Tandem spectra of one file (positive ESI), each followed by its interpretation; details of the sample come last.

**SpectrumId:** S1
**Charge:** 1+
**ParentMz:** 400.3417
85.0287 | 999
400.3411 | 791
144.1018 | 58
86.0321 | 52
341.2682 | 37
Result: Ion formula C23H46NO4+; adduct and structure open. Class: Fatty Acyls. Estimated probability 1.00. Elutes at 14.9 min.
Peaks:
- 85.0287 C4H5O2+
- 144.1018 C7H14NO2+
- 400.3411 C23H46NO4+ (precursor)

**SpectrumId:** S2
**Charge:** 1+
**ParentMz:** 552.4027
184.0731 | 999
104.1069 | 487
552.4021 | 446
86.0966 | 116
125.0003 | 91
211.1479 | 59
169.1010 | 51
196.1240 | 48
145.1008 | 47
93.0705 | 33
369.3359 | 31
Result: Fragments are those of a lysophosphatidylcholine. Mass fits LPC 20:0, C28H58NO7P, as [M+H]+. Elutes at 15.5 min.
Peaks:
- 86.0966 C5H12N+
- 104.1069 C5H14NO+
- 125.0003 C2H6O4P+
- 145.1008 C11H13+
- 169.1010 C13H13+
- 184.0731 C5H15NO4P+
- 211.1479 C16H19+
- 552.4021 C28H59NO7P+ (precursor)

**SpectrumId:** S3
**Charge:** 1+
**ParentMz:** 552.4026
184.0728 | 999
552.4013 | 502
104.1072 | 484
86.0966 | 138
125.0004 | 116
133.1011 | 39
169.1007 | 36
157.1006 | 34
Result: lysophosphatidylcholine; LPC 20:0; C28H58NO7P; [M+H]+. Elutes at 15.5 min.
Peaks:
- 86.0966 C5H12N+
- 104.1072 C5H14NO+
- 125.0004 C2H6O4P+
- 184.0728 C5H15NO4P+
- 552.4013 C28H59NO7P+ (precursor)

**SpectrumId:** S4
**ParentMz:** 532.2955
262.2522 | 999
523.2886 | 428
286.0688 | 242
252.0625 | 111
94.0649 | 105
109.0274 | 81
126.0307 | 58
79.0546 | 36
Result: Not annotated. Elutes at 16.2 min.

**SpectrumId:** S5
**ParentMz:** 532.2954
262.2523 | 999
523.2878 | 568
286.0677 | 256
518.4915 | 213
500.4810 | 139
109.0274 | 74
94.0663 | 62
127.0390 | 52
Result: Unknown. Elutes at 16.2 min.

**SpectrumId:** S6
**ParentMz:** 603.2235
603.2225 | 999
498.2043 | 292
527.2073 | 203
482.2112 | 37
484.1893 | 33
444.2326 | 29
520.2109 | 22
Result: Not annotated. Elutes at 16.2 min.

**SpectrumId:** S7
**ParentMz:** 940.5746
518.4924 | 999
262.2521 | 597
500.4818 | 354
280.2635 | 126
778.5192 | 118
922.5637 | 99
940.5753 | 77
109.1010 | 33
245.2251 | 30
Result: Unassigned. Elutes at 16.4 min.

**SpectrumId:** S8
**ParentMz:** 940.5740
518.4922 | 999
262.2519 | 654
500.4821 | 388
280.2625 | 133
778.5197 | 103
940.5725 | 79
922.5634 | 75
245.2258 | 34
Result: Unassigned. Elutes at 16.4 min.

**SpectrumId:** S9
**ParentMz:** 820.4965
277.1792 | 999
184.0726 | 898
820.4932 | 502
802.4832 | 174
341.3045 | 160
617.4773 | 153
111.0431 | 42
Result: Unknown. Elutes at 16.6 min.

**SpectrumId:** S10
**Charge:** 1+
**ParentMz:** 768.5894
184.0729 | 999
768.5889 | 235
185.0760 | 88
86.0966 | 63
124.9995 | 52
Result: Lipid: PC O-36:4 (C44H82NO7P, [M+H]+). Elutes at 16.8 min.
Peaks:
- 86.0966 C5H12N+
- 124.9995 C2H6O4P+
- 184.0729 C5H15NO4P+
- 768.5889 C44H83NO7P+ (precursor)

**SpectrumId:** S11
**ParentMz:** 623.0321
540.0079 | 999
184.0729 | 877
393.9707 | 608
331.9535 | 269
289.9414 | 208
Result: No annotation. Elutes at 16.8 min.

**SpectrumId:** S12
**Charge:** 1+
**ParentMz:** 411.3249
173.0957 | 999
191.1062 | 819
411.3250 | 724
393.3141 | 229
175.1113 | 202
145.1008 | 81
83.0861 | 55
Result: Ion formula C28H43O2+; adduct and structure open. Class: Steroids and steroid derivatives. Estimated probability 1.00. Elutes at 16.9 min.
Peaks:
- 83.0861 C6H11+
- 145.1008 C11H13+
- 173.0957 C12H13O+
- 175.1113 C12H15O+
- 191.1062 C12H15O2+
- 393.3141 C28H41O+ loss of H2O
- 411.3250 C28H43O2+ (precursor)

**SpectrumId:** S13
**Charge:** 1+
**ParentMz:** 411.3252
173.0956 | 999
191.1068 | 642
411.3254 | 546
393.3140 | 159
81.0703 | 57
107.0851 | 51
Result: Ion formula C28H43O2+; adduct and structure open. Class: Steroids and steroid derivatives. Estimated probability 1.00. Elutes at 17.0 min.
Peaks:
- 81.0703 C6H9+
- 107.0851 C8H11+
- 173.0956 C12H13O+
- 191.1068 C12H15O2+
- 393.3140 C28H41O+ loss of H2O
- 411.3254 C28H43O2+ (precursor)

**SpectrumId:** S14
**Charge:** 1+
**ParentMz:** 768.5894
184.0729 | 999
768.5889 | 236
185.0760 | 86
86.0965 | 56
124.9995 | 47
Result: ether phosphatidylcholine; PC O-36:4; C44H82NO7P; [M+H]+. Only the total of carbons and double bonds is known. Elutes at 17.0 min.
Peaks:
- 86.0965 C5H12N+
- 124.9995 C2H6O4P+
- 184.0729 C5H15NO4P+
- 768.5889 C44H83NO7P+ (precursor)

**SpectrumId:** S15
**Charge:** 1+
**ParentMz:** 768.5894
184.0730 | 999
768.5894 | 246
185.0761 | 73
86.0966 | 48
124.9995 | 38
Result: Level 3: PC O-36:4 | C44H82NO7P | [M+H]+. Elutes at 17.0 min.
Peaks:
- 86.0966 C5H12N+
- 184.0730 C5H15NO4P+
- 768.5894 C44H83NO7P+ (precursor)

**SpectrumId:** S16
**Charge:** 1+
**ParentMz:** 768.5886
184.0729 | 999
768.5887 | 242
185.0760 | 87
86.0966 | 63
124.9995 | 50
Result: Level 3: PC O-36:4 | C44H82NO7P | [M+H]+. Elutes at 17.2 min.
Peaks:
- 86.0966 C5H12N+
- 124.9995 C2H6O4P+
- 184.0729 C5H15NO4P+
- 768.5887 C44H83NO7P+ (precursor)

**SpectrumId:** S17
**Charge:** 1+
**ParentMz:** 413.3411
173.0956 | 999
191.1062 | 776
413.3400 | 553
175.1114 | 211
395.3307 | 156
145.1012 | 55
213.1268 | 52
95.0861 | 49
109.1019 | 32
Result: Ion C28H45O2+, likely [M+H]+ of C28H44O2; structure open. Class: Steroids and steroid derivatives. Estimated probability 0.98. Elutes at 17.3 min.
Peaks:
- 95.0861 C7H11+
- 145.1012 C11H13+
- 173.0956 C12H13O+
- 175.1114 C12H15O+
- 191.1062 C12H15O2+
- 213.1268 C15H17O+
- 395.3307 C28H43O+ loss of H2O
- 413.3400 C28H45O2+ (precursor)
Ranked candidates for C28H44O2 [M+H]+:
- CC(C)C(C)CCC(C)C1CCC2C3=C(CCC21C)C1(C)CCC(O)CC1=CC3=O (in silico) (0.20)
- something else (0.80)

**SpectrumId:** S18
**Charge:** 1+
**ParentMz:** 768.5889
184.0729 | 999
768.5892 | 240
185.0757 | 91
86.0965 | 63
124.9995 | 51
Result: ether phosphatidylcholine; PC O-36:4; C44H82NO7P; [M+H]+. Elutes at 17.5 min.
Peaks:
- 86.0965 C5H12N+
- 124.9995 C2H6O4P+
- 184.0729 C5H15NO4P+
- 768.5892 C44H83NO7P+ (precursor)

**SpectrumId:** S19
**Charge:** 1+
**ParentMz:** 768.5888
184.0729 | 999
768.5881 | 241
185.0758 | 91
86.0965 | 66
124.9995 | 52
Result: Lipid: PC O-36:4 (C44H82NO7P, [M+H]+). Elutes at 17.5 min.
Peaks:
- 86.0965 C5H12N+
- 124.9995 C2H6O4P+
- 184.0729 C5H15NO4P+
- 768.5881 C44H83NO7P+ (precursor)

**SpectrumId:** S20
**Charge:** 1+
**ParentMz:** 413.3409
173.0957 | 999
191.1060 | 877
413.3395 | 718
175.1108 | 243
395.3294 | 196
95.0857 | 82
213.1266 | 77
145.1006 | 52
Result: Ion C28H45O2+, likely [M+H]+ of C28H44O2; structure open. Class: Steroids and steroid derivatives. Estimated probability 0.98. Elutes at 17.5 min.
Peaks:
- 95.0857 C7H11+
- 145.1006 C11H13+
- 173.0957 C12H13O+
- 175.1108 C12H15O+
- 191.1060 C12H15O2+
- 213.1266 C15H17O+
- 395.3294 C28H43O+ loss of H2O
- 413.3395 C28H45O2+ (precursor)
Ranked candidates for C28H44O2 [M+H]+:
- CC(C)C(C)CCC(C)C1CCC2C3=C(CCC21C)C1(C)CCC(O)CC1=CC3=O (in silico) (0.20)
- something else (0.80)

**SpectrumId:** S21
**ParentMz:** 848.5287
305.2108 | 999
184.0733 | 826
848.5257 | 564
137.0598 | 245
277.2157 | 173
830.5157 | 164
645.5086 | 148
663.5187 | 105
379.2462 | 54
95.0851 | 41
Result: Unknown. Elutes at 17.5 min.

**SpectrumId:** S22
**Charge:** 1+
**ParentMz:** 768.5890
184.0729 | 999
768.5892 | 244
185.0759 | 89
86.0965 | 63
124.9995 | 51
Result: [M+H]+ of PC O-36:4, C44H82NO7P (rule-based lipid annotation). Elutes at 17.7 min.
Peaks:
- 86.0965 C5H12N+
- 124.9995 C2H6O4P+
- 184.0729 C5H15NO4P+
- 768.5892 C44H83NO7P+ (precursor)

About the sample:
Organism or sample type: Orbicella faveolata
MS platform: impact II
Preparation in this study: Coral tissue extracted with methanol, dried and resuspended; LC-MS/MS on Bruker impact II QTOF.
Run details: material: coral tissue extract; setting: Sand; time: Summer; health: healthy (SCTLD absent); treatment: amoxicillin
Data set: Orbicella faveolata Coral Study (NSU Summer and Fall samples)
